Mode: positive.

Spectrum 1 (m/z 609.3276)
166.0860 = 999 [C9H12NO2+] / 168.1017 = 732 [C9H14NO2+] / 293.1849 = 291 [C16H25N2O3+]
148.0753 = 250 [C9H10NO+] / 291.1697 = 199 [C16H23N2O3+] / 150.0909 = 175 [C9H12NO+]
275.1746 = 95 [C16H23N2O2+] / 108.0808 = 92 [C7H10N+] / 193.0094 = 26
169.1052 = 25
Best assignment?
The ion is C33H45N4O7+. Class: Tetrapyrroles and derivatives. Estimated probability 0.96. tR 268 s.

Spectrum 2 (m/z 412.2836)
412.2847 = 999 [C26H38NO3+ precursor] / 337.2518 = 811 [C24H33O+ (loss of C2H5NO2)] / 319.2406 = 554 [C24H31+ (loss of C2H7NO3)]
76.0395 = 437 [C2H6NO2+] / 158.0809 = 399 [C7H12NO3+] / 213.1632 = 167 [C16H21+]
209.1324 = 157 [C16H17+] / 227.1427 = 132 [C16H19O+] / 145.1019 = 124
338.2543 = 117
Best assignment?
Likely formula C26H41NO5 ([M+H-2H2O]+, ion C26H38NO3+). Class: Steroids and steroid derivatives. Estimated probability 0.91. tR 271 s.

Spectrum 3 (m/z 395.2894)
70.0653 = 999 [C4H8N+] / 377.2790 = 541 [C22H37N2O3+ (loss of H2O)] / 87.0916 = 358 [C4H11N2+]
359.2701 = 340 / 330.2411 = 237 [C21H32NO2+ (loss of CH7NO2)] / 395.2917 = 229 [C22H39N2O4+ precursor]
88.0756 = 201 [C4H10NO+] / 245.1891 = 80 [C17H25O+] / 67.0545 = 77 [C5H7+]
378.2813 = 60
Which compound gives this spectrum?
Likely formula C22H38N2O4 ([M+H]+, ion C22H39N2O4+). Estimated probability 0.82. tR 271 s.

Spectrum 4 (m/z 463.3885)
463.3889 = 999 [C28H51N2O3+ precursor] / 427.3673 = 407 [C28H47N2O+ (loss of 2 H2O)] / 445.3776 = 365 [C28H49N2O2+ (loss of H2O)]
72.0810 = 304 [C4H10N+] / 410.3426 = 171 / 339.2697 = 142
126.0218 = 81 / 201.1633 = 77 [C15H21+] / 161.1332 = 63 [C12H17+]
428.3584 = 59
Best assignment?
Likely formula C28H50N2O3 ([M+H]+, ion C28H51N2O3+). Class: Steroids and steroid derivatives. Estimated probability 0.93. tR 275 s.

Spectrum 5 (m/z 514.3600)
131.0700 = 999 [C6H11O3+] / 59.0495 = 939 [C3H7O+] / 103.0752 = 113 [C5H11O2+]
256.9445 = 53 / 353.9837 = 49 / 306.1081 = 47
51.0142 = 38 / 58.9090 = 38 / 63.0420 = 35
Identity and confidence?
Likely formula C24H48O10 ([M+NH4]+, ion C24H52NO10+). Estimated probability 0.97. tR 278 s.
Ranked candidates for C24H48O10 [M+NH4]+: 0.16 CC(O)COC(C)COC(C)COC(C)COC(C)COC(C)COC(C)COC(C)C(=O)O (in silico); 0.08 CC(O)COC(C)COC(C)COC(C)C(=O)OC(C)COC(C)COC(C)COC(C)CO; 0.04 CC(O)COC(C)COC(C)COC(C)COC(C)COC(C)COC(C)COCCC(=O)O; 0.72 none of these

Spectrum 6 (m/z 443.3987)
443.3991 = 999 [C29H51N2O+ precursor] / 86.0964 = 530 [C5H12N+] / 270.7527 = 67
174.2097 = 66 / 184.0508 = 60 / 175.9938 = 57
147.1719 = 56 / 148.1071 = 55
Annotation?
The ion is C29H51N2O+. Estimated probability 0.91. tR 280 s.
Ranked candidates: 0.07 CC12CCC3C(CCC4CC(O)C(N5CCCCC5)CC43C)C1CC(N1CCCCC1)C2 as [M+H]+; 0.04 CC(CCC(=O)NCCCCCN)C1CCC2C3CCC4CC(O)CCC4(C)C3CCC12C as [M+H-H2O]+ (in silico); 0.04 CC12CCC3C(CCC4CCC(O)(N5CCCCC5)CC43C)C1CC(N1CCCCC1)C2 as [M+H]+; 0.85 none of these

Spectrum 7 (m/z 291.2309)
231.2105 = 999 [C17H27+ (loss of C2H4O2)] / 95.0853 = 853 [C7H11+] / 121.1011 = 739 [C9H13+]
81.0699 = 673 [C6H9+] / 107.0856 = 590 [C8H11+] / 291.2303 = 585 [C19H31O2+ precursor]
109.1011 = 573 [C8H13+] / 135.1166 = 504 [C10H15+] / 123.1165 = 388 [C9H15+]
149.1324 = 300 [C11H17+]
Annotation?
The ion is C19H31O2+. Estimated probability 0.99. tR 293 s.
Ranked candidates: 0.24 CC12CCC3C(CCC4CCCCC43C)C1CC(=O)OC2 as [M+H]+; 0.03 CC1(O)CCC2C(CCC3CCCCC32C)C1CCC(=O)O as [M+H-H2O]+; 0.73 none of these

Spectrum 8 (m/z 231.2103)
231.2101 = 999 [C17H27+ precursor] / 121.1006 = 384 [C9H13+] / 135.1165 = 333 [C10H15+ (loss of C7H12)]
81.0699 = 315 [C6H9+] / 95.0854 = 283 [C7H11+] / 175.1477 = 243 [C13H19+ (loss of C4H8)]
149.1322 = 205 [C11H17+ (loss of C6H10)] / 109.1011 = 203 [C8H13+] / 107.0852 = 200 [C8H11+]
123.1165 = 181 [C9H15+]
What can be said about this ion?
The ion is C17H27+. Estimated probability 1.00. tR 294 s.

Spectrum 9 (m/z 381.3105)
363.2999 = 999 [C22H39N2O2+ (loss of H2O)] / 346.2722 = 483 / 72.0810 = 483 [C4H10N+]
292.2251 = 275 / 381.3114 = 231 [C22H41N2O3+ precursor] / 364.3036 = 190
275.2004 = 152 / 69.0701 = 150 [C5H9+] / 163.0752 = 90 [C10H11O2+]
151.0756 = 72 [C9H11O2+]
Identity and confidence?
Likely formula C22H40N2O3 ([M+H]+, ion C22H41N2O3+). Estimated probability 0.94. tR 295 s.

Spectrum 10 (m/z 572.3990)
131.0699 = 999 [C6H11O3+] / 59.0495 = 934 [C3H7O+] / 103.0752 = 126 [C5H11O2+]
528.7170 = 57 / 506.4415 = 57 / 119.0153 = 52
134.0029 = 50 / 129.8835 = 50
Annotation?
Likely formula C27H54O11 ([M+NH4]+, ion C27H58NO11+). Estimated probability 0.98. tR 298 s.
Ranked candidates for C27H54O11 [M+NH4]+: 0.10 CC(O)COC(C)COC(C)COC(C)COC(C)COC(C)COC(C)COC(C)COC(C)C(=O)O (in silico); 0.08 CC(O)COC(C)COC(C)COC(C)C(=O)OC(C)COC(C)COC(C)COC(C)COC(C)CO; 0.07 CC(O)COC(C)COC(C)COC(C)COC(C)COC(C)COC(C)COC(C)COCCC(=O)O; 0.75 none of these

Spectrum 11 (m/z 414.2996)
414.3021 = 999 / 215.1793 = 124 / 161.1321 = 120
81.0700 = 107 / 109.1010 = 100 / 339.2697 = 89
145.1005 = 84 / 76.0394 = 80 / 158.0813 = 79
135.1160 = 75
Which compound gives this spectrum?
No annotation. tR 310 s.

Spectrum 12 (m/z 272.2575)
254.2472 = 999 [C16H32NO+ (loss of H2O)] / 272.2581 = 396 [C16H34NO2+ precursor] / 100.0758 = 137 [C5H10NO+]
86.0604 = 94 [C4H8NO+] / 255.2511 = 87 / 227.1789 = 28
57.0703 = 25 / 58.0655 = 23 / 118.0859 = 20
55.9424 = 17
What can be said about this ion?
Likely formula C16H33NO2 ([M+H]+, ion C16H34NO2+). Estimated probability 0.81. tR 313 s.
Ranked candidates for C16H33NO2 [M+H]+: 0.11 CCCCCCCCCCCCN1CCOC(O)C1 (in silico); 0.89 none of these

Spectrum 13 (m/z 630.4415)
131.0701 = 999 [C6H11O3+] / 59.0494 = 907 [C3H7O+] / 103.0757 = 144 [C5H11O2+]
144.1017 = 79 / 302.7069 = 74 / 325.2321 = 74
210.0491 = 69
Best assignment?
Likely formula C30H60O12 ([M+NH4]+, ion C30H64NO12+). Estimated probability 0.94. tR 316 s.
Ranked candidates for C30H60O12 [M+NH4]+: 0.11 CC(O)COC(C)COC(C)COC(C)COC(C)COC(C)COC(C)COC(C)COC(C)COC(C)C(=O)O (in silico); 0.04 CC(O)COC(C)COC(C)COC(C)COC(C)COC(C)COC(C)COC(C)COC(C)COCCC(=O)O; 0.85 none of these

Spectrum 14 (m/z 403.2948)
403.2941 = 999 [C24H39N2O3+ precursor] / 114.0912 = 492 [C6H12NO+] / 131.1177 = 289 [C6H15N2O+]
344.2580 = 227 [C22H34NO2+ (loss of C2H5NO)] / 273.1843 = 218 [C18H25O2+] / 245.1884 = 105
147.0799 = 98 [C10H11O+] / 81.0699 = 94 [C6H9+] / 109.1009 = 91 [C8H13+]
163.0748 = 86 [C10H11O2+]
What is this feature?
Tentative composition C24H39N2O3+. Estimated probability 0.60. tR 316 s.

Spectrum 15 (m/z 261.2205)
261.2209 = 999 [C18H29O+ precursor] / 121.1010 = 326 [C9H13+] / 161.1328 = 303 [C12H17+]
95.0853 = 225 [C7H11+] / 147.1166 = 213 [C11H15+] / 93.0696 = 191 [C7H9+]
81.0698 = 181 [C6H9+] / 135.1164 = 180 [C10H15+] / 133.1009 = 179 [C10H13+]
107.0852 = 172 [C8H11+]
Annotation?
The ion is C18H29O+. Estimated probability 1.00. tR 320 s.

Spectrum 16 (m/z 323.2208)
123.0438 = 999 [C7H7O2+] / 305.2100 = 502 [C19H29O3+ (loss of H2O)] / 95.0853 = 49 [C7H11+]
277.2167 = 43 [C18H29O2+ (loss of CH2O2)] / 67.9295 = 33 / 176.8271 = 31
83.0695 = 28
Best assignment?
Likely formula C19H30O4 ([M+H]+, ion C19H31O4+). Estimated probability 0.94. tR 343 s.
Ranked candidates for C19H30O4 [M+H]+: 0.17 O=C(O)CCCCCCCCCCCCc1cc(O)cc(O)c1 (in silico); 0.83 none of these

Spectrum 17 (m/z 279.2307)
81.0699 = 999 [C6H9+] / 95.0852 = 956 [C7H11+] / 279.2345 = 852 [C18H31O2+ precursor]
67.0544 = 671 [C5H7+] / 109.1010 = 607 [C8H13+] / 121.1010 = 333 [C9H13+]
261.2206 = 302 [C18H29O+ (loss of H2O)] / 69.0701 = 279 [C5H9+] / 135.1168 = 248 [C10H15+]
93.0699 = 243 [C7H9+]
What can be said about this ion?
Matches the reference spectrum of FA 18:3: C18H30O2, ion [M+H]+. Compound class: fatty acid. tR 344 s.

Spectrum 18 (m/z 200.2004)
200.2004 = 999 [C12H26NO+ precursor] / 88.0755 = 166 [C4H10NO+] / 117.9590 = 140
102.0912 = 118 [C5H12NO+ (loss of C7H14)] / 74.0965 = 113 [C4H12N+] / 57.0702 = 42 [C4H9+]
100.0758 = 30 [C5H10NO+] / 145.1003 = 26 / 71.0856 = 19 [C5H11+]
94.9428 = 18
What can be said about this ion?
Likely formula C12H25NO ([M+H]+, ion C12H26NO+). Class: Fatty Acyls. Estimated probability 0.99. tR 358 s.
Ranked candidates for C12H25NO [M+H]+: 0.09 N,N-diethyloctanamide, CCCCCCCC(=O)N(CC)CC; 0.07 Dodecanamide, CCCCCCCCCCCC(N)=O; 0.84 none of these

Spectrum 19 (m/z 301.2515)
301.2513 = 999 [C21H33O+ precursor] / 283.2412 = 786 [C21H31+ (loss of H2O)] / 135.1169 = 386 [C10H15+]
189.1633 = 384 [C14H21+] / 147.1163 = 331 [C11H15+] / 95.0853 = 234 [C7H11+]
161.1324 = 218 [C12H17+] / 175.1482 = 202 [C13H19+] / 173.1322 = 190 [C13H17+]
121.1011 = 181 [C9H13+]
Annotation?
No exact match. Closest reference: Androsterone, CC12CCC3C(CCC4CC(O)CCC43C)C1CCC2=O ([M+H-H2O]+ 273.2213), shifted by +28.0313 (+C2H4). (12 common, 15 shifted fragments) Ion formula C21H33O+. The scaffold is a hypothesis. tR 371 s.

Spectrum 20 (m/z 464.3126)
292.2988 = 999 [C20H38N+] / 310.3098 = 621 [C20H40NO+] / 464.3122 = 228 [C23H47NO6P+ precursor]
446.3036 = 212 [C23H45NO5P+ (loss of H2O)] / 84.0810 = 125 [C5H10N+] / 293.3016 = 98
81.0701 = 65 [C6H9+] / 58.0659 = 48 [C3H8N+] / 311.3120 = 47
390.2776 = 45
Best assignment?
Likely formula C23H46NO6P ([M+H]+, ion C23H47NO6P+). Class: Glycerophospholipids. Estimated probability 0.97. tR 393 s.
Ranked candidates for C23H46NO6P [M+H]+: 0.13 CCCCCC=CCC=CCCCCCCCCNCCOP(=O)(O)OCC(O)CO (in silico); 0.87 none of these

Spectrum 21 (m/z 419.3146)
309.2565 = 999 [C23H33+] / 145.1009 = 659 [C11H13+] / 355.2640 = 514
337.2515 = 307 [C24H33O+ (loss of C2H10O3)] / 373.2725 = 273 [C24H37O3+ (loss of C2H6O)] / 149.1321 = 244 [C11H17+]
310.2586 = 200 / 199.1477 = 130 [C15H19+] / 215.1793 = 122 [C16H23+]
159.1166 = 109 [C12H15+]
What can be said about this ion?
Likely formula C26H42O4 ([M+H]+, ion C26H43O4+). Class: Steroids and steroid derivatives. Estimated probability 0.96. tR 404 s.
Ranked candidates for C26H42O4 [M+H]+: 0.12 CCOC(=O)CCC(C)C1CCC2C3CCC4CC(O)CCC4(C)C3CC(=O)C12C (in silico); 0.04 COC(=O)CCC(C)C1CCC2C3CCC4CC(OC)CCC4(C)C3CC(=O)C12C; 0.84 none of these

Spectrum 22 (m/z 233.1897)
233.1889 = 999 [C16H25O+ precursor] / 217.1586 = 139 [C15H21O+ (loss of CH4)] / 57.0701 = 37 [C4H9+]
208.9454 = 16 / 217.9221 = 15 / 79.0542 = 14 [C6H7+]
Identity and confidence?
The ion is C16H25O+. Estimated probability 0.96. tR 414 s.

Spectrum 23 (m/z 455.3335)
455.3333 = 999 [C24H48NaO6+ precursor] / 115.0364 = 483 [C3H8NaO3+] / 363.2852 = 24 [C21H40NaO3+ (loss of C3H8O3)]
228.1449 = 7 / 65.0858 = 6 / 120.9840 = 5
What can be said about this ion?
The ion is C24H48NaO6+. Estimated probability 0.96. tR 420 s.

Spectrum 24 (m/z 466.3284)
294.3146 = 999 [C20H40N+] / 312.3250 = 400 [C20H42NO+] / 448.3185 = 145 [C23H47NO5P+ (loss of H2O)]
466.3295 = 129 [C23H49NO6P+ precursor] / 84.0808 = 112 [C5H10N+] / 295.3180 = 104
126.0224 = 65 / 313.3289 = 60 / 155.0107 = 51 [C3H8O5P+]
392.2925 = 45 [C20H43NO4P+ (loss of C3H6O2)]
Which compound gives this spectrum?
Likely formula C23H48NO6P ([M+H]+, ion C23H49NO6P+). Class: Glycerophospholipids. Estimated probability 0.98. tR 420 s.
Ranked candidates for C23H48NO6P [M+H]+: 0.15 CCCCCCCCC=CCCCCCCCCNCCOP(=O)(O)OCC(O)CO (in silico); 0.85 none of these

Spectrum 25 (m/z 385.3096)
385.3094 = 999 [C26H41O2+ precursor] / 135.1165 = 333 [C10H15+] / 95.0854 = 289 [C7H11+]
149.1324 = 272 [C11H17+] / 161.1322 = 264 [C12H17+] / 109.1011 = 256 [C8H13+]
215.1789 = 240 [C16H23+] / 107.0853 = 238 [C8H11+] / 81.0700 = 233 [C6H9+]
147.1167 = 224 [C11H15+]
Best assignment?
The ion is C26H41O2+. Class: Steroids and steroid derivatives. Estimated probability 1.00. tR 425 s.

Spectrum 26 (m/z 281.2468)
81.0699 = 999 [C6H9+] / 71.0856 = 603 [C5H11+] / 57.0703 = 526 [C4H9+]
67.0544 = 443 [C5H7+] / 95.0853 = 419 [C7H11+] / 107.0853 = 385 [C8H11+]
141.1275 = 354 [C9H17O+] / 123.1169 = 345 [C9H15+] / 109.1013 = 322 [C8H13+]
281.2476 = 281 [C18H33O2+ precursor]
What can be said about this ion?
The ion is C18H33O2+. Class: Fatty Acyls. Estimated probability 1.00. tR 429 s.

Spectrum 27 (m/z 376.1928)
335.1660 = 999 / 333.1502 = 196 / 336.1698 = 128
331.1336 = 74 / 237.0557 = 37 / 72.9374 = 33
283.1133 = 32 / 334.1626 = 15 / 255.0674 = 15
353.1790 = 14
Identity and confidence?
No annotation. tR 473 s.

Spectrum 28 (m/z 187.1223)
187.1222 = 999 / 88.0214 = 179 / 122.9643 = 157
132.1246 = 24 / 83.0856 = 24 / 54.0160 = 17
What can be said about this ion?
Unassigned. tR 491 s.

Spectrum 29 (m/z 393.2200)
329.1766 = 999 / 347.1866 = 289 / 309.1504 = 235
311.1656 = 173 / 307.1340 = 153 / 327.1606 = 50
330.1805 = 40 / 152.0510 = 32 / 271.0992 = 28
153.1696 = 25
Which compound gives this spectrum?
Unknown. tR 493 s.

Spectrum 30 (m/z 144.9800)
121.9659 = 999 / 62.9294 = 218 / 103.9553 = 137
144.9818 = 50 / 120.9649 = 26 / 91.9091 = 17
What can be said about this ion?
No annotation. tR 633 s.

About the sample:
Organism: Rattus
Mass spectrometer: Q Exactive
Preparation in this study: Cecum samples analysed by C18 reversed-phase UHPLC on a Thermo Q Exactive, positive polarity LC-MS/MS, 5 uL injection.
Material: cecum
Method: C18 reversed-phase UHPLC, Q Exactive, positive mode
Title: SEED - Rat Cecum
Repository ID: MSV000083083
